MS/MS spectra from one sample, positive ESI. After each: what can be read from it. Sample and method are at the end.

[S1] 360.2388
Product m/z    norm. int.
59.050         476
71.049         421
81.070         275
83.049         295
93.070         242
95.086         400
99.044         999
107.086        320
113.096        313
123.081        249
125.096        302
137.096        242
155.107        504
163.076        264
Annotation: C18H34NO6+; most likely C18H30O6 as [M+NH4]+. No structure assigned. (p = 0.96). RT 3.1 min.
Peak formulas, by exact mass: 59.050 C3H7O+ | 71.049 C4H7O+ | 81.070 C6H9+ | 83.049 C5H7O+ | 93.070 C7H9+ | 95.086 C7H11+ | 99.044 C5H7O2+ | 107.086 C8H11+ | 113.096 C7H13O+ | 123.081 C8H11O+ | 125.096 C8H13O+ | 137.096 C9H13O+ | 155.107 C9H15O2+ | 163.076 C10H11O2+

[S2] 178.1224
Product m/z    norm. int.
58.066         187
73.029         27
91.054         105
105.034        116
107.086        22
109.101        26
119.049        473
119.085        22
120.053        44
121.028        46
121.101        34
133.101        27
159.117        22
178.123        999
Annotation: Ion formula C11H16NO+; adduct and structure open. (p = 1.00). RT 3.2 min.
Peak formulas, by exact mass: 58.066 C3H8N+ | 91.054 C7H7+ loss of C4H9NO | 105.034 C7H5O+ loss of C4H11N | 107.086 C8H11+ loss of C3H5NO | 109.101 C8H13+ loss of C3H3NO | 119.049 C8H7O+ loss of C3H9N | 119.085 C9H11+ loss of C2H5NO | 121.101 C9H13+ loss of C2H3NO | 133.101 C10H13+ loss of CH3NO | 178.123 C11H16NO+ (precursor)
Structure candidates for C11H16NO [M]+, most likely first: (2-formylphenyl)methyl-trimethylazanium, C[N+](C)(C)Cc1ccccc1C=O (16%) | trimethyl(phenacyl)azanium, C[N+](C)(C)CC(=O)c1ccccc1 (9%) | (3-formylphenyl)methyl-trimethylazanium, C[N+](C)(C)Cc1cccc(C=O)c1 (6%) | something else (69%)

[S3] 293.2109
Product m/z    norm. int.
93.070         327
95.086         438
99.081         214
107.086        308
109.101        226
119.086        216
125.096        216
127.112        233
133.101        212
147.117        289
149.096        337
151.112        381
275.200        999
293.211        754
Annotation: Ion formula C18H29O3+; adduct and structure open. Class: Fatty Acyls. (p = 1.00). RT 3.2 min.
Peak formulas, by exact mass: 93.070 C7H9+ | 95.086 C7H11+ | 99.081 C6H11O+ | 107.086 C8H11+ | 109.101 C8H13+ | 119.086 C9H11+ | 125.096 C8H13O+ | 127.112 C8H15O+ | 133.101 C10H13+ | 147.117 C11H15+ | 149.096 C10H13O+ | 151.112 C10H15O+ | 275.200 C18H27O2+ loss of H2O | 293.211 C18H29O3+ (precursor)

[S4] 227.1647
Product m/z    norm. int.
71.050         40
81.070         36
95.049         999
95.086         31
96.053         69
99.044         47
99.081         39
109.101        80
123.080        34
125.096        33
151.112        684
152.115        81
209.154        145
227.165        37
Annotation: C13H23O3+; most likely C13H22O3 as [M+H]+. No structure assigned. (p = 0.93). RT 3.3 min.
Peak formulas, by exact mass: 71.050 C4H7O+ | 95.049 C6H7O+ | 99.044 C5H7O2+ | 109.101 C8H13+ | 151.112 C10H15O+ loss of C3H8O2 | 209.154 C13H21O2+ loss of H2O | 227.165 C13H23O3+ (precursor)
Structure candidates for C13H22O3 [M+H]+, most likely first: tridecane-2,5,8-trione, CCCCCC(=O)CCC(=O)CCC(C)=O (10%) | something else (90%)

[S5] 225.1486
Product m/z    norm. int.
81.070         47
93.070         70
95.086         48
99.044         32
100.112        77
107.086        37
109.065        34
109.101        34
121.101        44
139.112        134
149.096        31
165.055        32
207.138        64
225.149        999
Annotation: C13H21O3+; most likely C13H20O3 as [M+H]+. No structure assigned. (p = 0.95). RT 3.3 min.
Peak formulas, by exact mass: 81.070 C6H9+ | 93.070 C7H9+ | 95.086 C7H11+ | 99.044 C5H7O2+ | 107.086 C8H11+ | 109.065 C7H9O+ | 109.101 C8H13+ | 121.101 C9H13+ | 139.112 C9H15O+ loss of C4H6O2 | 149.096 C10H13O+ loss of C3H8O2 | 207.138 C13H19O2+ loss of H2O | 225.149 C13H21O3+ (precursor)

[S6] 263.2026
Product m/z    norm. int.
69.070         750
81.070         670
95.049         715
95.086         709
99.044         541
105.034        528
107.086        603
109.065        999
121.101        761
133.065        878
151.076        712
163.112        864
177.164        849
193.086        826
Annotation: Ion formula C17H27O2+; adduct and structure open. (p = 1.00). RT 3.3 min.
Peak formulas, by exact mass: 69.070 C5H9+ | 81.070 C6H9+ | 95.049 C6H7O+ | 95.086 C7H11+ | 99.044 C5H7O2+ | 105.034 C7H5O+ | 107.086 C8H11+ | 109.065 C7H9O+ | 121.101 C9H13+ | 133.065 C9H9O+ | 151.076 C9H11O2+ | 163.112 C11H15O+ | 177.164 C13H21+ loss of C4H6O2

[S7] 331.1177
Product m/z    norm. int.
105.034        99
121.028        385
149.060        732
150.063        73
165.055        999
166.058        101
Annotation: C18H19O6+; most likely C18H18O6 as [M+H]+. No structure assigned. Class: Benzene and substituted derivatives. (p = 0.96). RT 3.3 min.
Peak formulas, by exact mass: 105.034 C7H5O+ | 121.028 C7H5O2+ | 149.060 C9H9O2+ | 165.055 C9H9O3+
Structure candidates for C18H18O6 [M+H]+, most likely first: O=C(OCCOCCOC(=O)c1ccc(O)cc1)c1ccccc1 (in silico) (15%) | O=C(OCCOCCOC(=O)c1ccccc1O)c1ccccc1 (in silico) (3%) | something else (82%)

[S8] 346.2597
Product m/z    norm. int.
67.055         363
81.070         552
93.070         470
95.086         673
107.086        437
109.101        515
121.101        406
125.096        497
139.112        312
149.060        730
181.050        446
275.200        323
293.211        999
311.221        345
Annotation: C18H36NO5+; most likely C18H32O5 as [M+NH4]+. No structure assigned. (p = 0.97). RT 3.4 min.
Peak formulas, by exact mass: 67.055 C5H7+ | 81.070 C6H9+ | 93.070 C7H9+ | 95.086 C7H11+ | 107.086 C8H11+ | 109.101 C8H13+ | 121.101 C9H13+ | 125.096 C8H13O+ | 139.112 C9H15O+ | 149.060 C9H9O2+ | 275.200 C18H27O2+ loss of H9NO3 | 293.211 C18H29O3+ loss of 2 H2O + NH3 | 311.221 C18H31O4+ loss of H2O + NH3

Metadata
Acquired on: Q Exactive
Sample metadata: extract: ethanol-water (9:1); method: C18 reverse phase, positive ESI, Q Exactive; run type: medium control
